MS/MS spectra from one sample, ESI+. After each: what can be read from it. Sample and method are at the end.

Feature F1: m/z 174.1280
strong (>30%): 174.1279 [precursor]
medium (5-30%): 151.9380 132.0812 [C9H10N+] 118.0652 [C8H8N+] 53.9401
weak (<5%): 159.1047 [C11H13N+•] 133.9297 130.0506 128.1076 55.0550 [C4H7+]
Annotation: Composition C12H16N+; not identified further. (p = 0.98). Retention 32 s.
Possible structures for C12H15N [M+H]+ (probability): 2,2,4-Trimethyl-1,2-dihydroquinoline, CC1=CC(C)(C)Nc2ccccc21: 0.11; 3-(2-methylpropyl)-1H-indole, CC(C)Cc1c[nH]c2ccccc12: 0.09; 3-butyl-1H-indole, CCCCc1c[nH]c2ccccc12: 0.06; none of these: 0.74

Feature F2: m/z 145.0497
strong (>30%): 99.0446 [C5H7O2+] 71.0500 [C4H7O+]
medium (5-30%): 145.0500 [precursor] 127.0394 [C6H7O3+] 93.0372 81.0341 [C5H5O+] 69.0005 57.0343 [C3H5O+] 55.0188 [C3H3O+] 53.0394 [C4H5+]
Annotation: Composition C6H9O4+; not identified further. (p = 1.00). Retention 30 s.

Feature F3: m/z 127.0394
strong (>30%): 127.0392 [precursor]
medium (5-30%): 109.0288 [C6H5O2+] 99.0445 [C5H7O2+] 81.0342 [C5H5O+] 71.0500 [C4H7O+] 55.0188 [C3H3O+] 53.0394 [C4H5+]
weak (<5%): 81.0705 57.0343 [C3H5O+] 55.0551 [C4H7+]
Annotation: Composition C6H7O3+; not identified further. Class: Pyrans. (p = 1.00). Retention 31 s.

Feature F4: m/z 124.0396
strong (>30%): 124.0396 [precursor]
medium (5-30%): 112.0398 96.0450 [C5H6NO+]
weak (<5%): 97.0086 68.0503 [C4H6N+]
Annotation: Composition C6H6NO2+; not identified further. (p = 0.98). Retention 21 s.
Possible structures for C6H5NO2 [M+H]+ (probability): 5-hydroxypyridine-2-carbaldehyde, O=Cc1ccc(O)cn1: 0.07; 3-hydroxypyridine-2-carbaldehyde, O=Cc1ncccc1O: 0.04; 4-oxo-1H-pyridine-2-carbaldehyde, O=Cc1cc(=O)cc[nH]1: 0.04; [1,3]dioxolo[4,5-b]pyridine, c1cnc2c(c1)OCO2: 0.04; none of these: 0.81

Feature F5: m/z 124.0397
strong (>30%): 124.0396 [precursor]
medium (5-30%): 112.0397 96.0450 [C5H6NO+]
weak (<5%): 92.0623 68.0503 [C4H6N+]
Annotation: Composition C6H6NO2+; not identified further. (p = 0.98). Retention 27 s.
Possible structures for C6H5NO2 [M+H]+ (probability): 5-hydroxypyridine-2-carbaldehyde, O=Cc1ccc(O)cn1: 0.07; 3-hydroxypyridine-2-carbaldehyde, O=Cc1ncccc1O: 0.04; 4-oxo-1H-pyridine-2-carbaldehyde, O=Cc1cc(=O)cc[nH]1: 0.04; [1,3]dioxolo[4,5-b]pyridine, c1cnc2c(c1)OCO2: 0.04; none of these: 0.81

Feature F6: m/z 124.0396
strong (>30%): 124.0396 [precursor] 112.0397
medium (5-30%): 96.0450 [C5H6NO+]
weak (<5%): 89.9766 77.8827 70.8995 68.9931 68.0501 [C4H6N+]
Annotation: Composition C6H6NO2+; not identified further. (p = 0.98). Retention 34 s.
Possible structures for C6H5NO2 [M+H]+ (probability): 5-hydroxypyridine-2-carbaldehyde, O=Cc1ccc(O)cn1: 0.07; 3-hydroxypyridine-2-carbaldehyde, O=Cc1ncccc1O: 0.04; 4-oxo-1H-pyridine-2-carbaldehyde, O=Cc1cc(=O)cc[nH]1: 0.04; [1,3]dioxolo[4,5-b]pyridine, c1cnc2c(c1)OCO2: 0.04; none of these: 0.81

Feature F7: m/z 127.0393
strong (>30%): 127.0392 [precursor]
medium (5-30%): 109.0288 [C6H5O2+] 99.0446 [C5H7O2+] 81.0342 [C5H5O+] 71.0499 [C4H7O+] 57.0344 [C3H5O+] 55.0187 [C3H3O+] 53.0395 [C4H5+]
weak (<5%): 81.0705 55.0552 [C4H7+]
Annotation: Composition C6H7O3+; not identified further. Class: Pyrans. (p = 1.00). Retention 20 s.

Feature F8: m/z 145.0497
strong (>30%): 99.0446 [C5H7O2+] 71.0500 [C4H7O+]
medium (5-30%): 145.0495 [precursor] 127.0394 [C6H7O3+] 85.0290 [C4H5O2+] 81.0340 [C5H5O+] 57.0342 [C3H5O+] 53.0394 [C4H5+]
Annotation: Composition C6H9O4+; not identified further. (p = 1.00). Retention 36 s.

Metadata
Source: Mus musculus domesticus
Acquired on: Q Exactive
Study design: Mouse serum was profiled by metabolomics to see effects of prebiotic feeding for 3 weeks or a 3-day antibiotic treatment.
Material: serum
Data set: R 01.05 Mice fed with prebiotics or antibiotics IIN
Keywords: Mice serum, antibiotics, prebiotics
